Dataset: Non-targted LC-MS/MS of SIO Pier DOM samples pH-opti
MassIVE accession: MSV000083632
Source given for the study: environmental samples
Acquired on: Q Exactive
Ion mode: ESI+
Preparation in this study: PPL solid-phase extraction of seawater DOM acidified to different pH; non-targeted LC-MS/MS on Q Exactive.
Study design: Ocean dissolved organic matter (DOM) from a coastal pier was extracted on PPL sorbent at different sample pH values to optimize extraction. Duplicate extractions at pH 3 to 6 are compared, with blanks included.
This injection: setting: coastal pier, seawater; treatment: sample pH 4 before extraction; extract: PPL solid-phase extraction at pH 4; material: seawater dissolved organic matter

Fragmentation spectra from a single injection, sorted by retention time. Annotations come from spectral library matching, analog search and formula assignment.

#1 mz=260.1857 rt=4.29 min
[81.0701,11] [C6H9+ (loss of C7H17NO4)],
[85.0285,13] [C4H5O2+ (loss of C9H21NO2)],
[88.0757,21],
[93.0695,13] [C7H9+ (loss of C6H17NO4)],
[95.0854,24] [C7H11+ (loss of C6H15NO4)],
[97.0647,29] [C6H9O+ (loss of C7H17NO3)],
[99.0436,10] [C5H7O2+ (loss of C8H19NO2)],
[106.0861,32],
[107.0856,15] [C8H11+ (loss of C5H15NO4)],
[109.1006,9] [C8H13+ (loss of C5H13NO4)],
[113.0960,28] [C7H13O+ (loss of C6H13NO3)],
[121.1009,14] [C9H13+ (loss of C4H13NO4)],
[123.0798,9] [C8H11O+ (loss of C5H15NO3)],
[125.0954,9] [C8H13O+ (loss of C5H13NO3)],
[141.0910,11] [C8H13O2+ (loss of C5H13NO2)],
[143.1062,11] [C8H15O2+ (loss of C5H11NO2)],
[147.1167,19] [C11H15+ (loss of C2H11NO4)],
[149.0958,21] [C10H13O+ (loss of C3H13NO3)],
[155.1065,100] [C9H15O2+ (loss of C4H11NO2)],
[167.1063,13] [C10H15O2+ (loss of C3H11NO2)],
[189.1274,14] [C13H17O+ (loss of H9NO3)],
[206.1533,23] [C13H20NO+ (loss of 3 H2O)],
[207.1378,65] [C13H19O2+ (loss of 2 H2O + NH3)],
[224.1644,26] [C13H22NO2+ (loss of 2 H2O)],
[225.1109,10],
[225.1483,14] [C13H21O3+ (loss of H2O + NH3)],
[242.1525,13],
[242.1740,32] [C13H24NO3+ (loss of H2O)]
Annotation: Ion formula C13H26NO4+; adduct and structure open.

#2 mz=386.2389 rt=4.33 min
[87.0441,100] [C4H7O2+],
[89.0597,13] [C4H9O2+],
[103.0389,3],
[131.0702,2],
[133.0857,10] [C6H13O3+],
[177.1120,2],
[219.1230,2],
[333.1324,3],
[345.1323,2],
[351.1439,3],
[351.1803,2],
[369.2131,7],
[386.2381,14] [C16H36NO9+ precursor]
Annotation: C16H36NO9+; most likely C16H32O9 as [M+NH4]+. No structure assigned.
Ranked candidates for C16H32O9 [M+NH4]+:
CC(=O)OCCOCCOCCOCCOCCOCCOCCO (in silico) 7%
COC(=O)CCOCCOCCOCCOCCOCCOCCO 3%
other 90%

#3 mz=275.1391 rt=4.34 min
[81.0700,5] [C6H9+ (loss of C9H10N2O3)],
[93.0699,4] [C7H9+ (loss of C8H10N2O3)],
[105.0697,5] [C8H9+ (loss of C7H10N2O3)],
[109.0648,5] [C7H9O+ (loss of C8H10N2O2)],
[119.0855,5] [C9H11+ (loss of C6H8N2O3)],
[122.0599,16] [C7H8NO+ (loss of C8H11NO2)],
[133.1009,5] [C10H13+ (loss of C5H6N2O3)],
[145.1005,4] [C11H13+ (loss of C4H6N2O3)],
[151.1118,9] [C10H15O+ (loss of C5H4N2O2)],
[157.1013,5] [C12H13+ (loss of C3H6N2O3)],
[159.1167,4] [C12H15+ (loss of C3H4N2O3)],
[160.0754,22] [C10H10NO+ (loss of C5H9NO2)],
[161.0961,5] [C11H13O+ (loss of C4H6N2O2)],
[179.1066,6] [C11H15O2+ (loss of C4H4N2O)],
[186.1275,8] [C13H16N+ (loss of C2H3NO3)],
[188.1069,6] [C12H14NO+ (loss of C3H5NO2)],
[201.1274,5] [C14H17O+ (loss of CH2N2O2)],
[203.1077,4],
[212.1071,5] [C14H14NO+ (loss of CH5NO2)],
[214.1224,82] [C14H16NO+ (loss of CH3NO2)],
[221.1171,4] [C13H17O3+ (loss of C2H2N2)],
[230.1171,11] [C14H16NO2+ (loss of CH3NO)],
[231.1125,8] [C13H15N2O2+ (loss of C2H4O)],
[234.1124,6] [C13H16NO3+ (loss of C2H3N)],
[247.1448,8] [C14H19N2O2+ (loss of CO)],
[257.1286,72] [C15H17N2O2+ (loss of H2O)],
[258.1127,6] [C15H16NO3+ (loss of NH3)],
[275.1388,100] [C15H19N2O3+ precursor]
Annotation: Ion formula C15H19N2O3+; adduct and structure open.

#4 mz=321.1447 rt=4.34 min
[94.0651,3],
[95.0491,3],
[109.0648,3],
[119.0854,3],
[122.0599,21] [C7H8NO+ (loss of C9H13NO4)],
[136.0756,13] [C8H10NO+ (loss of C8H11NO4)],
[143.0857,3],
[145.1009,2],
[147.0799,2],
[149.0959,2],
[157.1009,3],
[164.0705,100] [C9H10NO2+ (loss of C7H11NO3)],
[171.1170,3],
[182.0811,82] [C9H12NO3+ (loss of C7H9NO2)],
[187.1115,3],
[197.1328,2],
[201.1269,3],
[243.1125,4],
[243.1381,3],
[257.1188,2],
[257.1520,4],
[275.1357,3],
[280.1215,3],
[280.1546,4],
[285.1481,5],
[303.1312,8],
[303.1642,7],
[321.1405,17] [C16H21N2O5+ precursor]
Annotation: Ion formula C16H21N2O5+; adduct and structure open.

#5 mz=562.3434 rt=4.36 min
[87.0441,20] [C4H7O2+],
[89.0597,71] [C4H9O2+],
[103.0390,100] [C4H7O3+],
[109.0648,3],
[113.0597,3],
[131.0702,8] [C6H11O3+],
[133.0858,60] [C6H13O3+],
[147.0653,13] [C6H11O4+],
[175.0972,7] [C8H15O4+],
[177.1123,20] [C8H17O4+],
[191.0910,9] [C8H15O5+],
[207.1232,6] [C9H19O5+],
[221.1393,4],
[235.1159,7],
[299.7112,4],
[517.2845,21] [C22H45O13+ (loss of C2H7N)],
[562.3417,26] [C24H52NO13+ precursor]
Annotation: Ion formula C24H52NO13+; adduct and structure open. Class: Carboxylic acids and derivatives.

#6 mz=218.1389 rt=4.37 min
[95.0855,8] [C7H11+ (loss of C3H9NO4)],
[97.0647,21] [C6H9O+ (loss of C4H11NO3)],
[113.0960,10] [C7H13O+ (loss of C3H7NO3)],
[115.0752,4] [C6H11O2+ (loss of C4H9NO2)],
[143.0702,3],
[155.1065,100] [C9H15O2+ (loss of CH5NO2)],
[201.0914,2],
[201.1117,16] [C10H17O4+ (loss of NH3)]
Annotation: Ion formula C10H20NO4+; adduct and structure open.

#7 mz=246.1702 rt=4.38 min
[79.0544,20] [C6H7+ (loss of C6H17NO4)],
[83.0494,15] [C5H7O+ (loss of C7H17NO3)],
[93.0699,14] [C7H9+ (loss of C5H15NO4)],
[95.0854,24] [C7H11+ (loss of C5H13NO4)],
[99.0441,22] [C5H7O2+ (loss of C7H17NO2)],
[105.0697,28] [C8H9+ (loss of C4H15NO4)],
[107.0854,24] [C8H11+ (loss of C4H13NO4)],
[109.0648,42] [C7H9O+ (loss of C5H15NO3)],
[113.0593,18] [C6H9O2+ (loss of C6H15NO2)],
[119.0856,15] [C9H11+ (loss of C3H13NO4)],
[123.0805,22] [C8H11O+ (loss of C4H13NO3)],
[133.1011,22] [C10H13+ (loss of C2H11NO4)],
[147.1170,29] [C11H15+ (loss of CH9NO4)],
[151.0753,18] [C9H11O2+ (loss of C3H13NO2)],
[153.0911,25] [C9H13O2+ (loss of C3H11NO2)],
[169.0858,40] [C9H13O3+ (loss of C3H11NO)],
[175.1115,27] [C12H15O+ (loss of H9NO3)],
[193.1220,61] [C12H17O2+ (loss of 2 H2O + NH3)],
[205.0626,37],
[205.0818,21],
[211.0966,15],
[211.1323,100] [C12H19O3+ (loss of H2O + NH3)],
[228.0642,16],
[228.1007,20],
[228.1381,19],
[228.1579,19],
[228.1771,15],
[229.1429,33] [C12H21O4+ (loss of NH3)]
Annotation: Ion formula C12H24NO4+; adduct and structure open.

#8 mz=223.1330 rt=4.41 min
[93.0698,16] [C7H9+ (loss of C6H10O3)],
[95.0491,19] [C6H7O+ (loss of C7H12O2)],
[101.0232,57] [C4H5O3+ (loss of C9H14)],
[107.0853,24] [C8H11+ (loss of C5H8O3)],
[109.0647,36] [C7H9O+ (loss of C6H10O2)],
[119.0857,17] [C9H11+ (loss of C4H8O3)],
[121.0648,17] [C8H9O+ (loss of C5H10O2)],
[121.1011,20] [C9H13+ (loss of C4H6O3)],
[123.0803,17] [C8H11O+ (loss of C5H8O2)],
[123.1166,17] [C9H15+ (loss of C4H4O3)],
[124.0756,28],
[135.1166,22] [C10H15+ (loss of C3H4O3)],
[137.0960,18] [C9H13O+ (loss of C4H6O2)],
[145.1011,28] [C11H13+ (loss of C2H6O3)],
[147.0804,21] [C10H11O+ (loss of C3H8O2)],
[159.1167,25] [C12H15+ (loss of CH2O2 + H2O)],
[161.0960,37] [C11H13O+ (loss of C2H6O2)],
[163.1116,69] [C11H15O+ (loss of C2H4O2)],
[165.0907,45] [C10H13O2+ (loss of C3H6O)],
[167.0701,23] [C9H11O3+ (loss of C4H8)],
[175.1116,18] [C12H15O+ (loss of CH4O2)],
[177.1255,20],
[178.1219,20],
[182.1171,28],
[187.1112,35] [C13H15O+ (loss of 2 H2O)],
[205.1213,94] [C13H17O2+ (loss of H2O)],
[206.1172,20],
[223.1333,100] [C13H19O3+ precursor]
Annotation: Ion formula C13H19O3+; adduct and structure open.

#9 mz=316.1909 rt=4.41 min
[95.0490,1],
[114.0915,1],
[123.0801,1],
[135.0804,1],
[136.0756,1] [C8H10NO+ (loss of C11H16O2)],
[138.0915,1],
[148.1121,3] [C10H14N+ (loss of C9H12O3)],
[149.0597,1] [C9H9O2+ (loss of C10H17NO)],
[149.0711,1],
[149.0961,2] [C10H13O+ (loss of C9H13NO2)],
[150.0627,1],
[153.0907,1],
[161.0959,1],
[168.0476,2],
[176.1068,35] [C11H14NO+ (loss of C8H12O2)],
[191.1067,1],
[215.1067,1],
[217.1219,1],
[235.1322,1],
[245.1180,1],
[253.1437,1],
[263.1274,2],
[272.2012,5] [C18H26NO+ (loss of CO2)],
[275.1328,1],
[281.1377,3],
[298.1461,1],
[298.1796,2] [C19H24NO2+ (loss of H2O)],
[316.1906,100] [C19H26NO3+ precursor]
Annotation: Ion formula C19H26NO3+; adduct and structure open.

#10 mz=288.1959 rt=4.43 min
[81.0700,1] [C6H9+],
[83.0494,2] [C5H7O+],
[96.0807,4] [C6H10N+ (loss of C12H16O2)],
[105.0701,1] [C8H9+ (loss of C10H17NO2)],
[107.0856,1] [C8H11+ (loss of C10H15NO2)],
[109.0648,2] [C7H9O+ (loss of C11H17NO)],
[133.1010,1] [C10H13+ (loss of C8H13NO2)],
[139.0754,1] [C8H11O2+ (loss of C10H15N)],
[149.0961,1] [C10H13O+ (loss of C8H13NO)],
[150.1276,17] [C10H16N+ (loss of C8H10O2)],
[151.0759,1] [C9H11O2+ (loss of C9H15N)],
[161.0959,2] [C11H13O+ (loss of C7H13NO)],
[163.1119,1] [C11H15O+ (loss of C7H11NO)],
[167.1068,1] [C10H15O2+ (loss of C8H11N)],
[173.1330,1] [C13H17+ (loss of C5H9NO2)],
[175.1121,1] [C12H15O+ (loss of C6H11NO)],
[179.1054,1],
[207.1380,1] [C13H19O2+ (loss of C5H7N)],
[217.1232,1] [C14H17O2+ (loss of C4H9N)],
[225.1487,1],
[235.1332,2],
[247.0931,1],
[253.1073,1],
[253.1435,2],
[260.1291,1],
[270.1500,1],
[270.1865,1],
[288.1960,100] [C18H26NO2+ precursor]
Annotation: Ion formula C18H26NO2+; adduct and structure open.

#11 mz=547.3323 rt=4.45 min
[87.0440,11] [C4H7O2+],
[89.0597,100] [C4H9O2+],
[107.0701,3],
[130.0864,2],
[131.0703,3],
[133.0858,62] [C6H13O3+],
[177.1120,13] [C8H17O4+]
Annotation: Ion formula C24H51O13+; adduct and structure open. Class: Organooxygen compounds.

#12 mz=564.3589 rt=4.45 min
[87.0440,11] [C4H7O2+],
[89.0596,100] [C4H9O2+],
[107.0702,2],
[130.0860,2],
[131.0701,4] [C6H11O3+],
[133.0858,70] [C6H13O3+],
[175.0964,2] [C8H15O4+],
[177.1119,21] [C8H17O4+],
[221.1381,4] [C10H21O5+],
[547.3315,11] [C24H51O13+ (loss of NH3)]
Annotation: [M+NH4]+, C24H50O13, OCCOCCOCCOCCOCCOCCOCCOCCOCCOCCOCCOCCO, dodecaethylene glycol [level 2]. (Organic oxygen compounds > Organooxygen compounds)

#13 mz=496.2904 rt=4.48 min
[93.0696,2],
[95.0490,3],
[109.0648,2],
[114.0911,10] [C6H12NO+],
[138.0913,11] [C8H12NO+],
[140.1066,2],
[159.0799,3],
[166.1229,3],
[208.1329,2],
[219.1010,3],
[237.1115,11] [C13H17O4+],
[347.1857,3],
[442.2580,3],
[460.2691,26] [C26H38NO6+ (loss of 2 H2O)],
[460.3296,2],
[478.2796,100] [C26H40NO7+ (loss of H2O)]
Annotation: Ion formula C26H42NO8+; adduct and structure open.

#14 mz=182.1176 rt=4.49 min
[95.0856,2],
[110.0600,5] [C6H8NO+ (loss of C4H8O)],
[117.0200,3],
[124.0756,100] [C7H10NO+ (loss of C3H6O)],
[130.0461,4],
[140.0902,4],
[140.1066,4] [C8H14NO+ (loss of C2H2O)],
[150.0619,3],
[164.0703,10],
[164.1066,15] [C10H14NO+ (loss of H2O)],
[182.1173,47] [C10H16NO2+ precursor]
Annotation: Ion formula C10H16NO2+; adduct and structure open.

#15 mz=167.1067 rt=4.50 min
[79.0543,11] [C6H7+ (loss of C4H8O2)],
[81.0700,15] [C6H9+ (loss of C4H6O2)],
[84.9597,78],
[91.0542,9] [C7H7+ (loss of C3H8O2)],
[93.0698,41] [C7H9+ (loss of C3H6O2)],
[95.0490,3],
[97.0648,4],
[102.9701,16],
[102.9891,3],
[105.0698,9] [C8H9+ (loss of C2H6O2)],
[107.0489,3],
[107.0854,100] [C8H11+ (loss of C2H4O2)],
[109.0647,37] [C7H9O+ (loss of C3H6O)],
[109.1012,5] [C8H13+ (loss of C2H2O2)],
[119.0855,4] [C9H11+ (loss of CH4O2)],
[120.9807,7],
[121.0647,9] [C8H9O+ (loss of C2H6O)],
[121.1011,56] [C9H13+ (loss of CH2O2)],
[123.0804,8] [C8H11O+ (loss of C2H4O)],
[123.1169,3],
[125.0961,5] [C8H13O+ (loss of C2H2O)],
[125.9859,5],
[131.0854,17] [C10H11+ (loss of 2 H2O)],
[137.0960,66] [C9H13O+ (loss of CH2O)],
[139.1118,3],
[143.9967,8],
[149.0960,86] [C10H13O+ (loss of H2O)],
[167.1065,81] [C10H15O2+ precursor]
Annotation: Ion formula C10H15O2+; adduct and structure open.

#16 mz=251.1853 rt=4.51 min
[93.0698,7] [C7H9+ (loss of C5H18O5)],
[95.0491,18] [C6H7O+ (loss of C6H20O4)],
[99.0803,8] [C6H11O+ (loss of C6H16O4)],
[105.0699,8] [C8H9+ (loss of C4H18O5)],
[107.0854,8] [C8H11+ (loss of C4H16O5)],
[113.0597,7] [C6H9O2+ (loss of C6H18O3)],
[117.0909,100] [C6H13O2+ (loss of C6H14O3)],
[119.0857,9] [C9H11+ (loss of C3H16O5)],
[121.1011,57] [C9H13+ (loss of C3H14O5)],
[123.1168,15] [C9H15+ (loss of C3H12O5)],
[133.1009,8] [C10H13+ (loss of C2H14O5)],
[145.1011,13],
[149.0959,7] [C10H13O+ (loss of C2H14O4)],
[151.1233,7],
[159.1167,9],
[163.1121,8] [C11H15O+ (loss of CH12O4)],
[173.0964,8],
[175.1118,7],
[175.1325,14] [C9H19O3+ (loss of C3H8O2)],
[187.1117,10],
[191.1057,11],
[206.1174,9],
[207.0771,8],
[210.1120,10],
[215.1062,9],
[215.1425,10],
[233.1180,13],
[233.1543,10]
Annotation: C12H27O5+; most likely C12H26O5 as [M+H]+. No structure assigned. Class: Organooxygen compounds.
Ranked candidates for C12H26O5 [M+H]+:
Tetrapropylene glycol, CC(O)COC(C)COC(C)COC(C)CO 16%
3-[3-[3-(3-hydroxypropoxy)propoxy]propoxy]propan-1-ol, OCCCOCCCOCCCOCCCO 7%
CC(O)COC(C)COCC(C)OCC(C)O 6%
CC(O)COCC(C)OC(C)COCC(C)O 4%
other 67%

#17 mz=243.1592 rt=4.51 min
[85.0649,11] [C5H9O+ (loss of C8H14O3)],
[93.0699,18] [C7H9+ (loss of C6H14O4)],
[95.0855,41] [C7H11+ (loss of C6H12O4)],
[97.0647,54] [C6H9O+ (loss of C7H14O3)],
[105.0699,14] [C8H9+ (loss of C5H14O4)],
[107.0854,43] [C8H11+ (loss of C5H12O4)],
[109.0648,13] [C7H9O+ (loss of C6H14O3)],
[109.1010,13] [C8H13+ (loss of C5H10O4)],
[113.0961,40] [C7H13O+ (loss of C6H10O3)],
[119.0857,13] [C9H11+ (loss of C4H12O4)],
[121.1011,50] [C9H13+ (loss of C4H10O4)],
[123.0803,50] [C8H11O+ (loss of C5H12O3)],
[123.1169,11] [C9H15+ (loss of C4H8O4)],
[125.0961,15] [C8H13O+ (loss of C5H10O3)],
[137.0958,14] [C9H13O+ (loss of C4H10O3)],
[139.1118,19] [C9H15O+ (loss of C4H8O3)],
[141.0908,52] [C8H13O2+ (loss of C5H10O2)],
[143.1065,14] [C8H15O2+ (loss of C5H8O2)],
[147.1165,31] [C11H15+ (loss of C2H8O4)],
[149.0960,45] [C10H13O+ (loss of C3H10O3)],
[155.1065,100] [C9H15O2+ (loss of C4H8O2)],
[161.1326,11] [C12H17+ (loss of CH6O4)],
[165.1274,19] [C11H17O+ (loss of C2H6O3)],
[167.1066,19] [C10H15O2+ (loss of C3H8O2)],
[189.1270,17] [C13H17O+ (loss of 3 H2O)],
[207.1379,68] [C13H19O2+ (loss of 2 H2O)],
[225.1472,10],
[226.0972,15]
Annotation: C13H23O4+; most likely C13H22O4 as [M+H]+. No structure assigned.

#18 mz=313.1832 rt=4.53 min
[81.0699,10] [C6H9+],
[83.0856,6] [C6H11+],
[93.0698,7] [C7H9+],
[95.0854,11] [C7H11+],
[97.0106,15] [C5H5S+],
[105.0698,6] [C8H9+],
[107.0854,6] [C8H11+],
[109.1011,9] [C8H13+],
[111.0261,19] [C6H7S+],
[113.0417,15] [C6H9S+],
[115.0575,8] [C6H11S+ (loss of C11H18O3)],
[123.1166,12] [C9H15+ (loss of C8H14O3S)],
[125.0418,7] [C7H9S+ (loss of C10H20O3)],
[131.0853,9] [C10H11+ (loss of C7H18O3S)],
[133.1009,6] [C10H13+ (loss of C7H16O3S)],
[141.0366,26] [C7H9OS+ (loss of C10H20O2)],
[145.1010,12] [C11H13+ (loss of C6H16O3S)],
[157.0317,23] [C7H9O2S+ (loss of C10H20O)],
[159.0473,15] [C7H11O2S+ (loss of C10H18O)],
[181.1041,7] [C11H17S+ (loss of C6H12O3)],
[201.1633,9] [C15H21+ (loss of C2H8O3S)],
[209.0990,8] [C12H17OS+ (loss of C5H12O2)],
[227.1098,13] [C12H19O2S+ (loss of C5H10O)],
[235.1515,9] [C15H23S+ (loss of C2H6O3)],
[249.1676,7] [C16H25S+ (loss of CH2O2 + H2O)],
[277.1653,8],
[295.1728,35] [C17H27O2S+ (loss of H2O)],
[313.1831,100] [C17H29O3S+ precursor]
Annotation: Ion formula probably C17H29O3S+.

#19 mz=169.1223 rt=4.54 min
[81.0699,5] [C6H9+ (loss of C4H8O2)],
[83.0856,3],
[93.0699,4],
[95.0856,2],
[107.0856,4] [C8H11+ (loss of C2H6O2)],
[109.0649,6] [C7H9O+ (loss of C3H8O)],
[109.1011,61] [C8H13+ (loss of C2H4O2)],
[111.0804,100] [C7H11O+ (loss of C3H6O)],
[123.0803,3],
[123.1167,3],
[127.1116,99] [C8H15O+ (loss of C2H2O)],
[128.1069,3],
[151.1116,7] [C10H15O+ (loss of H2O)],
[169.1222,31] [C10H17O2+ precursor]
Annotation: Ion formula C10H17O2+; adduct and structure open.

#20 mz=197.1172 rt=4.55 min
[79.0544,2] [C6H7+ (loss of C5H10O3)],
[81.0700,7] [C6H9+ (loss of C5H8O3)],
[91.0540,4] [C7H7+ (loss of C4H10O3)],
[93.0698,11] [C7H9+ (loss of C4H8O3)],
[95.0490,5] [C6H7O+ (loss of C5H10O2)],
[95.0855,5] [C7H11+ (loss of C4H6O3)],
[105.0698,7] [C8H9+ (loss of C3H8O3)],
[107.0854,34] [C8H11+ (loss of C3H6O3)],
[109.0646,4] [C7H9O+ (loss of C4H8O2)],
[109.1011,19] [C8H13+ (loss of C3H4O3)],
[113.9635,4],
[114.9654,2],
[119.0853,7] [C9H11+ (loss of C2H6O3)],
[121.0645,6] [C8H9O+ (loss of C3H8O2)],
[123.0800,3] [C8H11O+ (loss of C3H6O2)],
[123.1168,4] [C9H15+ (loss of C2H2O3)],
[131.9742,2],
[133.1010,37] [C10H13+ (loss of CH2O2 + H2O)],
[135.1166,45] [C10H15+ (loss of CH2O3)],
[137.0596,3] [C8H9O2+ (loss of C3H8O)],
[137.0959,10] [C9H13O+ (loss of C2H4O2)],
[139.0750,3],
[151.1115,12] [C10H15O+ (loss of CH2O2)],
[161.0959,36] [C11H13O+ (loss of 2 H2O)],
[167.1063,2],
[179.1064,100] [C11H15O2+ (loss of H2O)],
[197.1168,90] [C11H17O3+ precursor]
Annotation: [M+H]+, C11H16O3, CC1(C)CC(O)CC2(C)OC(=O)C=C12, Loliolide [level 2]. Class: Organoheterocyclic compounds > Benzofurans.

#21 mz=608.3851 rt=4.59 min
[87.0441,13] [C4H7O2+],
[89.0597,100] [C4H9O2+],
[131.0702,5],
[133.0858,70] [C6H13O3+],
[175.0963,2],
[177.1120,20] [C8H17O4+],
[221.1381,3] [C10H21O5+],
[591.3577,8]
Annotation: Tentative: HO-PEG13-OH (C26H54O14, [M+NH4]+), OCCOCCOCCOCCOCCOCCOCCOCCOCCOCCOCCOCCOCCO, or a close isomer.

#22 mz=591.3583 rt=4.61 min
[85.0650,3],
[87.0440,13] [C4H7O2+],
[89.0597,100] [C4H9O2+],
[125.0597,2],
[131.0697,3] [C6H11O3+],
[133.0858,59] [C6H13O3+],
[177.1121,12] [C8H17O4+]
Annotation: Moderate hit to HO-PEG13-OH, OCCOCCOCCOCCOCCOCCOCCOCCOCCOCCOCCOCCOCCO; C26H54O14 as [M+H]+. The formula is firmer than the structure.
